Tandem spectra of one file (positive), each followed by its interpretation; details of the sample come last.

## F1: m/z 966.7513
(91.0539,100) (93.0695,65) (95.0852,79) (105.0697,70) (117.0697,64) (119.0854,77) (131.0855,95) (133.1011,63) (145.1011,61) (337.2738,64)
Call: Likely formula C63H96O6 ([M+NH4]+, ion C63H100NO6+). Class: Glycerolipids. RT 25.8 min.
Fragment ions: m/z 337.2738 C21H37O3+ | m/z 145.1011 C11H13+ | m/z 133.1011 C10H13+ | m/z 131.0855 C10H11+ | m/z 119.0854 C9H11+ | m/z 117.0697 C9H9+ | m/z 105.0697 C8H9+ | m/z 95.0852 C7H11+ | m/z 93.0695 C7H9+ | m/z 91.0539 C7H7+

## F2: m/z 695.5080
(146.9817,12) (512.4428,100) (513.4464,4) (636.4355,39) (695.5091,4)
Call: [M+Na]+ of SM 32:2;O2, C37H73N2O6P. RT 13.8 min.
Fragment ions: m/z 695.5091 C37H73N2NaO6P+ (precursor) | m/z 636.4355 C34H64NNaO6P+ (loss of C3H9N) | m/z 512.4428 C32H59NNaO2+ (loss of C5H14NO4P) | m/z 146.9817 C2H5NaO4P+

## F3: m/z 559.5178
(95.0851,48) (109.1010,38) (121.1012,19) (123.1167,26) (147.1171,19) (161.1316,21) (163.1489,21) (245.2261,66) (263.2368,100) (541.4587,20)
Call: The ion is C36H67N2O2+. RT 8.2 min.
Fragment ions: m/z 263.2368 C18H31O+ | m/z 245.2261 C18H29+ | m/z 163.1489 C12H19+ | m/z 161.1316 C12H17+ | m/z 147.1171 C11H15+ | m/z 123.1167 C9H15+ | m/z 121.1012 C9H13+ | m/z 109.1010 C8H13+ | m/z 95.0851 C7H11+

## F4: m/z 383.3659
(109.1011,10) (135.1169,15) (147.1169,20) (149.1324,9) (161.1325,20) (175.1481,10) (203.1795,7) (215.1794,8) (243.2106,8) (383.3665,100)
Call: The ion is C28H47+. RT 28.6 min.
Fragment ions: m/z 383.3665 C28H47+ (precursor) | m/z 243.2106 C18H27+ (loss of C10H20) | m/z 215.1794 C16H23+ (loss of C12H24) | m/z 203.1795 C15H23+ (loss of C13H24) | m/z 175.1481 C13H19+ | m/z 161.1325 C12H17+ | m/z 149.1324 C11H17+ | m/z 147.1169 C11H15+ | m/z 135.1169 C10H15+ | m/z 109.1011 C8H13+

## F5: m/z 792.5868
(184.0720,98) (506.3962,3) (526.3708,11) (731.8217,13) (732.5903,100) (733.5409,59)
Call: Level 3: PC O-38:6 | C46H82NO7P | [M+H]+. RT 19.8 min.
Fragment ions: m/z 733.5409 C43H76NO6P+• | m/z 184.0720 C9H12O4+•

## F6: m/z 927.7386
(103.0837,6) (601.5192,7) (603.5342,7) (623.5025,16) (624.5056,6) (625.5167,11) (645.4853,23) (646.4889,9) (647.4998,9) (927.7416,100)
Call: Likely formula C59H100O6 ([M+Na]+, ion C59H100NaO6+). RT 27.0 min.
Fragment ions: m/z 927.7416 C59H100NaO6+ (precursor) | m/z 647.4998 C41H68NaO4+ | m/z 601.5192 C39H69O4+

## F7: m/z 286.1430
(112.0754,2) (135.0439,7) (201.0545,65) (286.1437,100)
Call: The ion is C17H20NO3+. Class: Benzodioxoles. RT 4.0 min.
Fragment ions: m/z 286.1437 C17H20NO3+ (precursor) | m/z 201.0545 C12H9O3+ (loss of C5H11N) | m/z 135.0439 C8H7O2+ (loss of C9H13NO)

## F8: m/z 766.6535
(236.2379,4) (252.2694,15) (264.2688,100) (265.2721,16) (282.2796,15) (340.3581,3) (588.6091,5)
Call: The ion is C46H88NO7+. Class: Sphingolipids. RT 23.3 min.
Fragment ions: m/z 588.6091 C40H78NO+ (loss of C6H10O6) | m/z 282.2796 C18H36NO+ | m/z 264.2688 C18H34N+ | m/z 252.2694 C17H34N+

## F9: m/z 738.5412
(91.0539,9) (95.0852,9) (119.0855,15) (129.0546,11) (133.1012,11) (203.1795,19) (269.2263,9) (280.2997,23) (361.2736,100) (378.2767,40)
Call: The ion is C42H77NO7P+. RT 21.0 min.
Fragment ions: m/z 378.2767 C19H41NO4P+ | m/z 361.2736 C23H37O3+ | m/z 280.2997 C19H38N+ | m/z 269.2263 C20H29+ | m/z 203.1795 C15H23+ | m/z 133.1012 C10H13+ | m/z 129.0546 C6H9O3+ | m/z 119.0855 C9H11+ | m/z 95.0852 C7H11+ | m/z 91.0539 C7H7+

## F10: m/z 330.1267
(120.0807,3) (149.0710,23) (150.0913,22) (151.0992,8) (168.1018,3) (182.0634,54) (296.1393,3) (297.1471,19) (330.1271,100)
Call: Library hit: Ufiprazole; C17H19N3O2S; [M+H]+; COc1ccc2nc(SCc3ncc(C)c(OC)c3C)[nH]c2c1. RT 3.3 min.
Fragment ions: m/z 330.1271 C17H20N3O2S+ (precursor) | m/z 297.1471 C17H19N3O2+• | m/z 182.0634 C9H12NOS+ from *SCc1ncc(C)c(OC)c1C | m/z 168.1018 C9H14NO2+ (loss of C8H6N2S) | m/z 151.0992 C9H13NO+• | m/z 150.0913 C9H12NO+ from *Cc1ncc(C)c(OC)c1C | m/z 149.0710 C8H9N2O+ from *c1nc2ccc(OC)cc2[nH]1

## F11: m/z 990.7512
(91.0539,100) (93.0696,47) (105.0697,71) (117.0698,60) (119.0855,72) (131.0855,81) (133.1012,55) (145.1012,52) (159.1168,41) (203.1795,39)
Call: Likely formula C65H96O6 ([M+NH4]+, ion C65H100NO6+). Class: Glycerolipids. RT 25.6 min.
Fragment ions: m/z 203.1795 C15H23+ | m/z 159.1168 C12H15+ | m/z 145.1012 C11H13+ | m/z 133.1012 C10H13+ | m/z 131.0855 C10H11+ | m/z 119.0855 C9H11+ | m/z 117.0698 C9H9+ | m/z 105.0697 C8H9+ | m/z 93.0696 C7H9+ | m/z 91.0539 C7H7+

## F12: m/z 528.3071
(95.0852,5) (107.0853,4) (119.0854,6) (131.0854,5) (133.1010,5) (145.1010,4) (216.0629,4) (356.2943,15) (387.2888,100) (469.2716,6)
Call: [M+H]+ of LPE 22:5, C27H46NO7P (rule-based lipid annotation). RT 7.0 min.
Fragment ions: m/z 469.2716 C25H42O6P+ (loss of C2H5NO) | m/z 387.2888 C25H39O3+ (loss of C2H8NO4P) | m/z 356.2943 C24H38NO+ (loss of C3H9O6P) | m/z 216.0629 C5H15NO6P+ | m/z 145.1010 C11H13+ | m/z 133.1010 C10H13+ | m/z 131.0854 C10H11+ | m/z 119.0854 C9H11+ | m/z 107.0853 C8H11+ | m/z 95.0852 C7H11+

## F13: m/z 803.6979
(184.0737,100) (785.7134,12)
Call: Likely formula C46H95N2O6P ([M+H]+, ion C46H96N2O6P+). Class: Sphingolipids. RT 24.0 min.
Fragment ions: m/z 184.0737 C5H15NO4P+

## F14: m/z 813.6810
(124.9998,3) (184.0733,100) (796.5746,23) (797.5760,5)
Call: Lipid: SM 42:2;O2 (C47H93N2O6P, [M+H]+). RT 22.5 min.
Fragment ions: m/z 184.0733 C5H15NO4P+

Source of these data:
Sample origin: Homo sapiens
Preparation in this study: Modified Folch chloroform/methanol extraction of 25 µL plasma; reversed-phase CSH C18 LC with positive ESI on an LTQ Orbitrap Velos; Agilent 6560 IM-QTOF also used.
Extract: modified Folch chloroform/methanol
Method: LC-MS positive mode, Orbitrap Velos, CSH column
Material: plasma
Study: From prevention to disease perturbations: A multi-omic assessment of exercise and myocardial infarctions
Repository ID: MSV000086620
